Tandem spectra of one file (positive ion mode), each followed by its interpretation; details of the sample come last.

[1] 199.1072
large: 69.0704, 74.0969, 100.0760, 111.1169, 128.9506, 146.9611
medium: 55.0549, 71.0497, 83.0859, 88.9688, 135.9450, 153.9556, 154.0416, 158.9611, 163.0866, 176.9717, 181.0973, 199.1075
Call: Composition C9H15N2O3+; not identified further. (p = 0.90). Elutes at 4.3 min. Collision energy 30.
Peak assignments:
- 55.0549 C4H7+ (C5H8N2O3 lost)
- 69.0704 C5H9+ (C4H6N2O3 lost)
- 71.0497 C4H7O+ (C5H8N2O2 lost)
- 74.0969 C4H12N+ (C5H3NO3 lost)
- 83.0859 C6H11+ (C3H4N2O3 lost)
- 100.0760 C5H10NO+ (C4H5NO2 lost)
- 111.1169 C8H15+ (CN2O3 lost)
- 163.0866 C9H11N2O+ (2 H2O lost)
- 181.0973 C9H13N2O2+ (H2O lost)
- 199.1075 C9H15N2O3+ precursor

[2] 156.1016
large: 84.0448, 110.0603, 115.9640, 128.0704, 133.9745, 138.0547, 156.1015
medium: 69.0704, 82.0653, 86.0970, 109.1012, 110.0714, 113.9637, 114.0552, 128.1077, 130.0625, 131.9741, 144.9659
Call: Composition C8H14NO2+; not identified further. (p = 0.97). Elutes at 4.5 min. Collision energy 30.
Peak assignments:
- 69.0704 C5H9+ (C3H5NO2 lost)
- 82.0653 C5H8N+ (C3H6O2 lost)
- 84.0448 C4H6NO+ (C4H8O lost)
- 86.0970 C5H12N+ (C3H2O2 lost)
- 110.0603 C6H8NO+ (C2H6O lost)
- 114.0552 C5H8NO2+ (C3H6 lost)
- 128.0704 C6H10NO2+ (C2H4 lost)
- 128.1077 C7H14NO+ (CO lost)
- 156.1015 C8H14NO2+ precursor

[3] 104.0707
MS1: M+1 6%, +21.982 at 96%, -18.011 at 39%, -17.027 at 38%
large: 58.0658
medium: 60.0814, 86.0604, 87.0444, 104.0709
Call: Composition C4H10NO2+; not identified further. (p = 1.00). Elutes at 4.5 min. Collision energy 30.
Peak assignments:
- 58.0658 C3H8N+ (CH2O2 lost)
- 60.0814 C3H10N+ (CO2 lost)
- 86.0604 C4H8NO+ (H2O lost)
- 87.0444 C4H7O2+ (NH3 lost)
- 104.0709 C4H10NO2+ precursor

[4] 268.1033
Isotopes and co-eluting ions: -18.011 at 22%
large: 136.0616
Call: Composition C10H14N5O4+; not identified further. (p = 0.99). Elutes at 4.5 min. Collision energy 30.
Peak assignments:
- 136.0616 C5H6N5+ (C5H8O4 lost)

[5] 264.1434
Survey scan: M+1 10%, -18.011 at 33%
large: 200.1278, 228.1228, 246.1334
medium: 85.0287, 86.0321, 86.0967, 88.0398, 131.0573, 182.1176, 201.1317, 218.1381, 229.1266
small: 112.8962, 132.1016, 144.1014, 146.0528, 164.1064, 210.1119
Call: Likely formula C11H21NO6 ([M+H]+, ion C11H22NO6+). Class: Carboxylic acids and derivatives. (p = 0.97). Elutes at 4.6 min. Collision energy 30.
Peak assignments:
- 85.0287 C4H5O2+ (C7H17NO4 lost)
- 86.0967 C5H12N+ (C6H10O6 lost)
- 88.0398 C3H6NO2+ (C8H16O4 lost)
- 132.1016 C6H14NO2+ (C5H8O4 lost)
- 144.1014 C7H14NO2+ (C4H8O4 lost)
- 182.1176 C10H16NO2+ (CH6O4 lost)
- 200.1278 C10H18NO3+ (CH2O2 + H2O lost)
- 210.1119 C11H16NO3+ (3 H2O lost)
- 218.1381 C10H20NO4+ (CH2O2 lost)
- 228.1228 C11H18NO4+ (2 H2O lost)
- 246.1334 C11H20NO5+ (H2O lost)
Candidates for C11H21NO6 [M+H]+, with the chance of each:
- CC(C)CC(NCC(=O)C(O)C(O)CO)C(=O)O: 0.19
- CC(C)CC(NCC1(O)OCC(O)C1O)C(=O)O (in silico): 0.06
- other: 0.75

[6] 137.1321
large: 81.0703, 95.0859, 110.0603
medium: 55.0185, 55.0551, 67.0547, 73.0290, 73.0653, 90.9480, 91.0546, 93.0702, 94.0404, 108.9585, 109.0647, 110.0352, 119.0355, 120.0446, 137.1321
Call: Composition C10H17+; not identified further. (p = 1.00). Elutes at 4.7 min. Collision energy 30.
Peak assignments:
- 55.0551 C4H7+ (C6H10 lost)
- 67.0547 C5H7+ (C5H10 lost)
- 81.0703 C6H9+ (C4H8 lost)
- 93.0702 C7H9+ (C3H8 lost)
- 95.0859 C7H11+ (C3H6 lost)
- 137.1321 C10H17+ precursor

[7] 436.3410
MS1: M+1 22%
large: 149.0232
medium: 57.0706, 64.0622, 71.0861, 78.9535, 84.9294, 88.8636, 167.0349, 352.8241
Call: Likely formula C26H42O4 ([M+NH4]+, ion C26H46NO4+). Class: Benzene and substituted derivatives. (p = 0.90). Elutes at 4.7 min. Collision energy 30.
Peak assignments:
- 57.0706 C4H9+
- 71.0861 C5H11+
- 149.0232 C8H5O3+
- 167.0349 C8H7O4+
Candidates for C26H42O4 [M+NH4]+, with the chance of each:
- Dinonyl phthalate, CCCCCCCCCOC(=O)c1ccccc1C(=O)OCCCCCCCCC: 0.11
- Octyl decyl phthalate, CCCCCCCCCCOC(=O)c1ccccc1C(=O)OCCCCCCCC: 0.05
- 1-O-heptyl 2-O-undecyl benzene-1,2-dicarboxylate, CCCCCCCCCCCOC(=O)c1ccccc1C(=O)OCCCCCCC: 0.04
- bis(2-ethylheptyl) benzene-1,2-dicarboxylate, CCCCCC(CC)COC(=O)c1ccccc1C(=O)OCC(CC)CCCCC: 0.03
- other: 0.77

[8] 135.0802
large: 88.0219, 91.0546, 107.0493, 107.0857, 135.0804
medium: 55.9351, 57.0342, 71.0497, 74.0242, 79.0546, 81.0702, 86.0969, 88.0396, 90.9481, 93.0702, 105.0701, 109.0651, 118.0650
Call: Composition C9H11O+; not identified further. (p = 1.00). Elutes at 4.7 min. Collision energy 30.
Peak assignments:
- 57.0342 C3H5O+ (C6H6 lost)
- 71.0497 C4H7O+ (C5H4 lost)
- 79.0546 C6H7+ (C3H4O lost)
- 81.0702 C6H9+ (C3H2O lost)
- 91.0546 C7H7+ (C2H4O lost)
- 93.0702 C7H9+ (C2H2O lost)
- 105.0701 C8H9+ (CH2O lost)
- 107.0493 C7H7O+ (C2H4 lost)
- 107.0857 C8H11+ (CO lost)
- 109.0651 C7H9O+ (C2H2 lost)
- 135.0804 C9H11O+ precursor

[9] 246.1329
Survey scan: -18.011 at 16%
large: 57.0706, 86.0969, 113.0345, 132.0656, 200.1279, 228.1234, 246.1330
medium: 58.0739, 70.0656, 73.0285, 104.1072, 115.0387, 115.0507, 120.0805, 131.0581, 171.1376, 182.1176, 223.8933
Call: Composition C11H20NO5+; not identified further. Class: Carboxylic acids and derivatives. (p = 1.00). Elutes at 4.9 min. Collision energy 30.
Peak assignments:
- 57.0706 C4H9+ (C7H11NO5 lost)
- 70.0656 C4H8N+ (C7H12O5 lost)
- 73.0285 C3H5O2+ (C8H15NO3 lost)
- 86.0969 C5H12N+ (C6H8O5 lost)
- 104.1072 C5H14NO+ (C6H6O4 lost)
- 120.0805 C8H10N+ (C3H10O5 lost)
- 132.0656 C5H10NO3+ (C6H10O2 lost)
- 171.1376 C10H19O2+ (CHNO3 lost)
- 182.1176 C10H16NO2+ (CH2O2 + H2O lost)
- 200.1279 C10H18NO3+ (CH2O2 lost)
- 228.1234 C11H18NO4+ (H2O lost)
- 246.1330 C11H20NO5+ precursor

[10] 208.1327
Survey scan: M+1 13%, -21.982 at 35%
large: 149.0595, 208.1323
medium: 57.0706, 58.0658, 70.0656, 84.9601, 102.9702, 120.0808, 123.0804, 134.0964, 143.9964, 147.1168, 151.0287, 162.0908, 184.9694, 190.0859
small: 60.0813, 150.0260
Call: Composition C12H18NO2+; not identified further. (p = 0.93). Elutes at 5.1 min. Collision energy 30.
Peak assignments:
- 57.0706 C4H9+ (C8H9NO2 lost)
- 58.0658 C3H8N+ (C9H10O2 lost)
- 70.0656 C4H8N+ (C8H10O2 lost)
- 120.0808 C8H10N+ (C4H8O2 lost)
- 123.0804 C8H11O+ (C4H7NO lost)
- 134.0964 C9H12N+ (C3H6O2 lost)
- 147.1168 C11H15+ (CH3NO2 lost)
- 149.0595 C9H9O2+ (C3H9N lost)
- 162.0908 C10H12NO+ (C2H6O lost)
- 208.1323 C12H18NO2+ precursor

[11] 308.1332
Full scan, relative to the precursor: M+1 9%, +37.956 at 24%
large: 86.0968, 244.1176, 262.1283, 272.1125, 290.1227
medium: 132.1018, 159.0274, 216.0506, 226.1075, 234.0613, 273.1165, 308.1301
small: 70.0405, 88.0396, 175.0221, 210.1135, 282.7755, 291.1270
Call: Likely formula C12H21NO8 ([M+H]+, ion C12H22NO8+). Class: Carboxylic acids and derivatives. (p = 0.97). Elutes at 5.1 min. Collision energy 30.
Peak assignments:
- 86.0968 C5H12N+
- 88.0396 C3H6NO2+
- 132.1018 C6H14NO2+ (C6H8O6 lost)
- 210.1135 C11H16NO3+ (CH6O5 lost)
- 226.1075 C11H16NO4+ (CH6O4 lost)
- 234.0613 C8H12NO7+ (C4H10O lost)
- 244.1176 C11H18NO5+ (CH2O2 + H2O lost)
- 262.1283 C11H20NO6+ (CH2O2 lost)
- 272.1125 C12H18NO6+ (2 H2O lost)
Candidates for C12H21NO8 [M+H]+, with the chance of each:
- CC(C)CC(NC(=O)C1OC(O)C(O)C(O)C1O)C(=O)O (in silico): 0.10
- other: 0.90

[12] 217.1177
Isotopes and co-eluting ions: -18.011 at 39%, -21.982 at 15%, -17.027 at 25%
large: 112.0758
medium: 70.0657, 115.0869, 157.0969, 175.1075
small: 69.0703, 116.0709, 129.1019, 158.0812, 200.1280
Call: 2,5-Bis(acetylamino)pentanoic acid, C9H16N2O4, [M+H]+, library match (level 2). SMILES CC(=O)NCCCC(NC(C)=O)C(=O)O. Belongs to Carboxylic acids and derivatives. Elutes at 5.1 min. Collision energy 30.
Peak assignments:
- 70.0657 C4H8N+ (C5H9NO4 lost)
- 112.0758 C6H10NO+ (C3H7NO3 lost)
- 115.0869 C5H11N2O+ (C4H6O3 lost)
- 116.0709 C5H10NO2+ (C4H7NO2 lost)
- 129.1019 C6H13N2O+ (C3H4O3 lost)
- 157.0969 C7H13N2O2+ (C2H4O2 lost)
- 158.0812 C7H12NO3+ (C2H5NO lost)
- 175.1075 C7H15N2O3+ (C2H2O lost)

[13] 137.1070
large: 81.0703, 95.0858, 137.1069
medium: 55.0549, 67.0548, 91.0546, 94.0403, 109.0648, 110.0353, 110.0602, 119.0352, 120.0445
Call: Composition C8H13N2+; not identified further. (p = 1.00). Elutes at 5.1 min. Collision energy 30.
Peak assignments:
- 55.0549 C4H7+ (C4H6N2 lost)
- 67.0548 C5H7+ (C3H6N2 lost)
- 81.0703 C6H9+ (C2H4N2 lost)
- 91.0546 C7H7+ (CH6N2 lost)
- 95.0858 C7H11+ (CH2N2 lost)
- 137.1069 C8H13N2+ precursor
Candidates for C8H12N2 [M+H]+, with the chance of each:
- Phenelzine, NNCCc1ccccc1: 0.10
- N,n-dimethyl-1,4-phenylenediamine, CN(C)c1ccc(N)cc1: 0.04
- other: 0.86

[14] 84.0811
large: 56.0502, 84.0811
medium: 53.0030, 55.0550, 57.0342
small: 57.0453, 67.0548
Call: Composition C5H10N+; not identified further. (p = 0.91). Elutes at 5.1 min. Collision energy 30.
Peak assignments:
- 55.0550 C4H7+ (CH3N lost)
- 56.0502 C3H6N+ (C2H4 lost)
- 67.0548 C5H7+ (NH3 lost)
- 84.0811 C5H10N+ precursor
Candidates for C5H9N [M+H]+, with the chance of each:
- Pentanenitrile, CCCCC#N: 0.18
- 2-methyl-3-methylideneazetidine, C=C1CNC1C: 0.04
- other: 0.78

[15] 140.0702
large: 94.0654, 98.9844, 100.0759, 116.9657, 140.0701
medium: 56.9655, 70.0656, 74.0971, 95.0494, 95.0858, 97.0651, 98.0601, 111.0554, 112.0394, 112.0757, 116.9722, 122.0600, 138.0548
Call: Composition C7H10NO2+; not identified further. (p = 0.99). Elutes at 5.1 min. Collision energy 30.
Peak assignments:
- 70.0656 C4H8N+ (C3H2O2 lost)
- 94.0654 C6H8N+ (CH2O2 lost)
- 95.0494 C6H7O+ (CH3NO lost)
- 97.0651 C6H9O+ (HNCO lost)
- 98.0601 C5H8NO+ (C2H2O lost)
- 112.0394 C5H6NO2+ (C2H4 lost)
- 112.0757 C6H10NO+ (CO lost)
- 122.0600 C7H8NO+ (H2O lost)
- 140.0701 C7H10NO2+ precursor

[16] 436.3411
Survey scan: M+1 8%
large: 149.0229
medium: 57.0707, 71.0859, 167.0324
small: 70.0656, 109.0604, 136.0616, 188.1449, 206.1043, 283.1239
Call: Likely formula C26H42O4 ([M+NH4]+, ion C26H46NO4+). Class: Benzene and substituted derivatives. (p = 0.97). Elutes at 5.2 min. Collision energy 30.
Peak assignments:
- 57.0707 C4H9+
- 71.0859 C5H11+
- 149.0229 C8H5O3+

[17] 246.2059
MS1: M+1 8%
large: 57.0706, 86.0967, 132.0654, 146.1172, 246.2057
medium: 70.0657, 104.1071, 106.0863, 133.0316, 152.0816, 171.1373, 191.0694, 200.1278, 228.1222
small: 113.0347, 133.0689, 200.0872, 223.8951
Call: Composition C13H28NO3+; not identified further. (p = 0.95). Elutes at 5.3 min. Collision energy 30.
Peak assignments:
- 57.0706 C4H9+ (C9H19NO3 lost)
- 70.0657 C4H8N+ (C9H20O3 lost)
- 86.0967 C5H12N+ (C8H16O3 lost)
- 104.1071 C5H14NO+ (C8H14O2 lost)
- 106.0863 C4H12NO2+ (C9H16O lost)
- 132.0654 C5H10NO3+ (C8H18 lost)
- 146.1172 C7H16NO2+ (C6H12O lost)
- 246.2057 C13H28NO3+ precursor

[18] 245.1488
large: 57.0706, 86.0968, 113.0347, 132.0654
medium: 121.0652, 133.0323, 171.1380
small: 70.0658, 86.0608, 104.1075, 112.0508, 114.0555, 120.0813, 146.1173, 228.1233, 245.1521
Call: Likely formula C11H20N2O4 ([M+H]+, ion C11H21N2O4+). (p = 0.96). Elutes at 5.3 min. Collision energy 30.
Peak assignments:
- 57.0706 C4H9+ (C7H12N2O4 lost)
- 70.0658 C4H8N+ (C7H13NO4 lost)
- 86.0968 C5H12N+ (C6H9NO4 lost)
- 113.0347 C4H5N2O2+ (C7H16O2 lost)
- 121.0652 C8H9O+ (C3H12N2O3 lost)
- 132.0654 C5H10NO3+ (C6H11NO lost)
- 171.1380 C10H19O2+ (CH2N2O2 lost)
- 245.1521 C11H21N2O4+ precursor
Candidates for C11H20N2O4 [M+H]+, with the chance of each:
- CC(C)CC(N)C(=O)N1CC(O)CC1C(=O)O: 0.14
- isoleucyl-hydroxyproline, CCC(C)C(N)C(=O)N1CC(O)CC1C(=O)O: 0.10
- other: 0.76

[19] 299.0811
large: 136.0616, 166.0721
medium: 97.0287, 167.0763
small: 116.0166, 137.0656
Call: Unassigned. Elutes at 5.3 min. Collision energy 30.

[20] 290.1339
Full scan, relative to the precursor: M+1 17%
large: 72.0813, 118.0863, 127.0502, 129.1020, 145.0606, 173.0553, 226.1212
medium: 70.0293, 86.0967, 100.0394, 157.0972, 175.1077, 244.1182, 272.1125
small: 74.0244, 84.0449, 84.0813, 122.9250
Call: Likely formula C11H19N3O6 ([M+H]+, ion C11H20N3O6+). (p = 0.98). Elutes at 5.3 min. Collision energy 30.
Peak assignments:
- 70.0293 C3H4NO+
- 72.0813 C4H10N+
- 74.0244 C2H4NO2+
- 84.0449 C4H6NO+
- 84.0813 C5H10N+
- 86.0967 C5H12N+
- 100.0394 C4H6NO2+ (C7H14N2O4 lost)
- 118.0863 C5H12NO2+ (C6H8N2O4 lost)
- 127.0502 C5H7N2O2+ (C6H13NO4 lost)
- 129.1020 C6H13N2O+ (C5H7NO5 lost)
- 145.0606 C5H9N2O3+ (C6H11NO3 lost)
- 157.0972 C7H13N2O2+ (C4H7NO4 lost)
- 173.0553 C6H9N2O4+ (C5H11NO2 lost)
- 175.1077 C7H15N2O3+ (C4H5NO3 lost)
Candidates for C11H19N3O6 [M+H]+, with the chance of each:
- Asp-Gly-Val, CC(C)C(NC(=O)CNC(=O)C(N)CC(=O)O)C(=O)O: 0.14
- CC(C)C(NC(=O)CNC(=O)CC(N)C(=O)O)C(=O)O (in silico): 0.04
- other: 0.82

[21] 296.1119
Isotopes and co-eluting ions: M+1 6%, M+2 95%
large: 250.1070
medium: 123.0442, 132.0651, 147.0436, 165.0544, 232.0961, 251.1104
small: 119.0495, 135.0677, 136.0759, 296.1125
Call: Level 3: related to the [M+H]+ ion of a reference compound, O=C(O)C1CCCN1C(Cc1ccc(O)cc1)C(=O)O, with +O (+15.9949 Da). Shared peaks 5, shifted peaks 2. Formula C14H17NO6, [M+H]+. Probably an extra oxygen (hydroxylated or oxidized form); the site is not known. The scaffold is a hypothesis. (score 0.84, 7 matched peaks). Elutes at 5.4 min. Collision energy 30.
Peak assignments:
- 119.0495 C8H7O+ (C6H11NO5 lost)
- 123.0442 C7H7O2+ (C7H11NO4 lost)
- 132.0651 C5H10NO3+ (C9H8O3 lost)
- 147.0436 C9H7O2+ (C5H11NO4 lost)
- 165.0544 C9H9O3+ (C5H9NO3 lost)
- 250.1070 C13H16NO4+ (CH2O2 lost)
- 296.1125 C14H18NO6+ precursor

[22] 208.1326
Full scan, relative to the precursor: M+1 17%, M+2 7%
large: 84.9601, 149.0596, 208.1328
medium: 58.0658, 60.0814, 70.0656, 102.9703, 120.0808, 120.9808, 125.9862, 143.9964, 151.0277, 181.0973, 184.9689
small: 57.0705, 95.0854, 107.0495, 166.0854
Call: Composition C12H18NO2+; not identified further. (p = 1.00). Elutes at 5.5 min. Collision energy 30.
Peak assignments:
- 58.0658 C3H8N+ (C9H10O2 lost)
- 60.0814 C3H10N+ (C9H8O2 lost)
- 70.0656 C4H8N+ (C8H10O2 lost)
- 107.0495 C7H7O+ (C5H11NO lost)
- 120.0808 C8H10N+ (C4H8O2 lost)
- 149.0596 C9H9O2+ (C3H9N lost)
- 208.1328 C12H18NO2+ precursor

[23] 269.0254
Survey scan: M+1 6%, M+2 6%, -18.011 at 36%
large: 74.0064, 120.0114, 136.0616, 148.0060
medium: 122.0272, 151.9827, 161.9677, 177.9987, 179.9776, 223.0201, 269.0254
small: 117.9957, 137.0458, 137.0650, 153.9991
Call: Likely formula C7H12N2O5S2 ([M+H]+, ion C7H13N2O5S2+). Class: Carboxylic acids and derivatives. (p = 0.99). Elutes at 5.5 min. Collision energy 30.
Peak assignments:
- 74.0064 C2H4NS+ (C5H9NO5S lost)
- 120.0114 C3H6NO2S+ (C4H7NO3S lost)
- 122.0272 C3H8NO2S+ (C4H5NO3S lost)
- 136.0616 C4H10NO4+ (C3H3NOS2 lost)
- 148.0060 C4H6NO3S+ (C3H7NO2S lost)
- 161.9677 C4H4NO2S2+ (C3H9NO3 lost)
- 177.9987 C5H8NO2S2+ (C2H5NO3 lost)
- 223.0201 C6H11N2O3S2+ (CH2O2 lost)
- 269.0254 C7H13N2O5S2+ precursor
Candidates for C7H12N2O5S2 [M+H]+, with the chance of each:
- NC(CSSCC(NC=O)C(=O)O)C(=O)O (in silico): 0.16
- other: 0.84

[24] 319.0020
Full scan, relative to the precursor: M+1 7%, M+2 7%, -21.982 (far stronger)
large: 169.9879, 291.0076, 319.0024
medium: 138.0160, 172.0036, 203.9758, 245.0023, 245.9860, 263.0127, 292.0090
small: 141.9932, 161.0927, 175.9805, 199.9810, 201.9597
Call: Likely formula C8H12N2O6S2 ([M+Na]+, ion C8H12N2NaO6S2+). Class: Carboxylic acids and derivatives. Another ion of the same compound would help confirm this. (p = 0.92). Elutes at 5.5 min. Collision energy 30.
Peak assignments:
- 138.0160 C4H5NNaO3+ (C4H7NO3S2 lost)
- 141.9932 C3H5NNaO2S+ (C5H7NO4S lost)
- 169.9879 C4H5NNaO3S+ (C4H7NO3S lost)
- 172.0036 C4H7NNaO3S+ (C4H5NO3S lost)
- 175.9805 C3H7NNaO2S2+ (C5H5NO4 lost)
- 201.9597 C4H5NNaO3S2+ (C4H7NO3 lost)
- 203.9758 C4H7NNaO3S2+ (C4H5NO3 lost)
- 245.0023 C6H10N2NaO3S2+ (C2H2O3 lost)
- 263.0127 C6H12N2NaO4S2+ (C2O2 lost)
- 291.0076 C7H12N2NaO5S2+ (CO lost)
- 319.0024 C8H12N2NaO6S2+ precursor

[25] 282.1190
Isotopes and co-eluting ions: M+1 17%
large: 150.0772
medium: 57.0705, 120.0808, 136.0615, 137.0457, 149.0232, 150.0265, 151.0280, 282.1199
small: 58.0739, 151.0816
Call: Composition C11H16N5O4+; not identified further. Class: Purine nucleosides. (p = 1.00). Elutes at 5.5 min. Collision energy 30.
Peak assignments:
- 57.0705 C4H9+
- 120.0808 C8H10N+ (C3H6N4O4 lost)
- 136.0615 C5H6N5+ (C6H10O4 lost)
- 137.0457 C5H5N4O+ (C6H11NO3 lost)
- 149.0232 C8H5O3+ (C3H11N5O lost)
- 150.0772 C6H8N5+ (C5H8O4 lost)
- 282.1199 C11H16N5O4+ precursor

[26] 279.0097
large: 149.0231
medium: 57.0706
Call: Composition C8H11N2O5S2+; not identified further. Another ion of the same compound would help confirm this. (p = 0.98). Elutes at 5.5 min. Collision energy 30.
Peak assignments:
- 57.0706 C4H9+
- 149.0231 C8H5O3+ (H6N2O2S2 lost)

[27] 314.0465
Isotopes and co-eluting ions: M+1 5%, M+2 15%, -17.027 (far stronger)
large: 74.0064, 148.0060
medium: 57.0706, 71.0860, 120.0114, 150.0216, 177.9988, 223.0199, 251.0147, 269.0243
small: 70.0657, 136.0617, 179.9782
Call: Composition C8H16N3O6S2+; not identified further. Another ion of the same compound would help confirm this. (p = 0.97). Elutes at 5.6 min. Collision energy 30.
Peak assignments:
- 57.0706 C4H9+
- 70.0657 C4H8N+
- 71.0860 C5H11+
- 74.0064 C2H4NS+
- 120.0114 C3H6NO2S+ (C5H10N2O4S lost)
- 148.0060 C4H6NO3S+ (C4H10N2O3S lost)
- 150.0216 C4H8NO3S+ (C4H8N2O3S lost)
- 177.9988 C5H8NO2S2+ (C3H8N2O4 lost)

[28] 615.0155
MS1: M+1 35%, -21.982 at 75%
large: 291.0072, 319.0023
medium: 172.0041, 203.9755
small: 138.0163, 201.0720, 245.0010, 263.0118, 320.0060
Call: No confident match or formula. Elutes at 5.6 min. Collision energy 30.

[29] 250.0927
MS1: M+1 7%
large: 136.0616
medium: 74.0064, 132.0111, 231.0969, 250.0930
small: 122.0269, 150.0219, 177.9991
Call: Composition C10H12N5O3+; not identified further. Another ion of the same compound would help confirm this. (p = 0.97). Elutes at 5.6 min. Collision energy 30.
Peak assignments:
- 136.0616 C5H6N5+ (C5H6O3 lost)
- 250.0930 C10H12N5O3+ precursor

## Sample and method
Organism: Mus musculus
Acquired on: Thermo Q Exactive Orbitrap
Time: day 21 after surgery
Treatment: unilateral ischemia-reperfusion (UIR)
Strain: C57BL/6
Method: positive mode
Material: kidney
This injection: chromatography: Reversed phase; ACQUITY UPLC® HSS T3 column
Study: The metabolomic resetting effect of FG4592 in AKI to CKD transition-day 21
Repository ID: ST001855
